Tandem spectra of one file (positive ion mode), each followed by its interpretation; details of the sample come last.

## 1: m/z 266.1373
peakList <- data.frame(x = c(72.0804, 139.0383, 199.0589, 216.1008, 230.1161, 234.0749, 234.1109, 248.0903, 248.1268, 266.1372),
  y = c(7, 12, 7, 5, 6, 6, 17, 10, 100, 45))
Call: Composition C14H20NO4+; not identified further. Eluted at 3.3 min.
Annotated peaks: 72.0804 = C4H10N+ | 139.0383 = C7H7O3+ | 216.1008 = C13H14NO2+ | 230.1161 = C14H16NO2+ | 234.1109 = C13H16NO3+ | 248.1268 = C14H18NO3+ | 266.1372 = C14H20NO4+ precursor

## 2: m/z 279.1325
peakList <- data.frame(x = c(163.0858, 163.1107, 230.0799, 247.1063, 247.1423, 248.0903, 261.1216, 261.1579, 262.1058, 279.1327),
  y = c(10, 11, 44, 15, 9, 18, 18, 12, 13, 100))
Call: Composition C14H19N2O4+; not identified further. Eluted at 3.3 min.
Annotated peaks: 163.0858 = C9H11N2O+ | 163.1107 = C11H15O+ | 230.0799 = C13H12NO3+ | 247.1063 = C13H15N2O3+ | 248.0903 = C13H14NO4+ | 261.1216 = C14H17N2O3+ | 262.1058 = C14H16NO4+ | 279.1327 = C14H19N2O4+ precursor

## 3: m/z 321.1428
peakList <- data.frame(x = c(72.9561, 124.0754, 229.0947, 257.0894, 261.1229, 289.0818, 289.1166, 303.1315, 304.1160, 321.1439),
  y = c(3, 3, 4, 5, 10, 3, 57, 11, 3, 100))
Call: Composition C16H21N2O5+; not identified further. Eluted at 3.3 min.
Annotated peaks: 124.0754 = C7H10NO+ | 261.1229 = C14H17N2O3+ | 289.1166 = C15H17N2O4+ | 303.1315 = C16H19N2O4+ | 304.1160 = C16H18NO5+ | 321.1439 = C16H21N2O5+ precursor

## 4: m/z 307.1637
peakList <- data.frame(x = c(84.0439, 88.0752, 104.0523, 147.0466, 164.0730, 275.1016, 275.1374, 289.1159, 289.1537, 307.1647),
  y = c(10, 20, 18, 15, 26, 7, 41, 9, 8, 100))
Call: Composition C16H23N2O4+; not identified further. Another ion of the same compound would help confirm this. Eluted at 3.3 min.
Annotated peaks: 84.0439 = C4H6NO+ | 88.0752 = C4H10NO+ | 275.1374 = C15H19N2O3+ | 289.1537 = C16H21N2O3+ | 307.1647 = C16H23N2O4+ precursor

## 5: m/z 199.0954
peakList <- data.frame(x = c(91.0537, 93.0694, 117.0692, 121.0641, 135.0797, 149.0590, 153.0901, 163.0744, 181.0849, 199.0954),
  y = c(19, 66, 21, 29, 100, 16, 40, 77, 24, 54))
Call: Composition C10H15O4+; not identified further. Eluted at 3.3 min.
Annotated peaks: 91.0537 = C7H7+ | 93.0694 = C7H9+ | 117.0692 = C9H9+ | 121.0641 = C8H9O+ | 135.0797 = C9H11O+ | 149.0590 = C9H9O2+ | 153.0901 = C9H13O2+ | 163.0744 = C10H11O2+ | 181.0849 = C10H13O3+ | 199.0954 = C10H15O4+ precursor

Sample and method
Listed for the study as a whole: environmental samples, Synechococcus
Mass spectrometer: Q Exactive Plus
Study design: Interlaboratory comparison of LC-MS analysis of marine dissolved organic matter and algal extracts. Samples include an algal extract (A), a marine sample (M), and mixtures of the algal extract spiked into M at different amounts, run in triplicate.
Preparation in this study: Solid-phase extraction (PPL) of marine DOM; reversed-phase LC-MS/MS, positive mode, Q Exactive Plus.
Method: positive mode MS2, Q Exactive Plus
Material: marine dissolved organic matter
Project: DOM Inter-Laboratory-LCMS-2021-Lab030
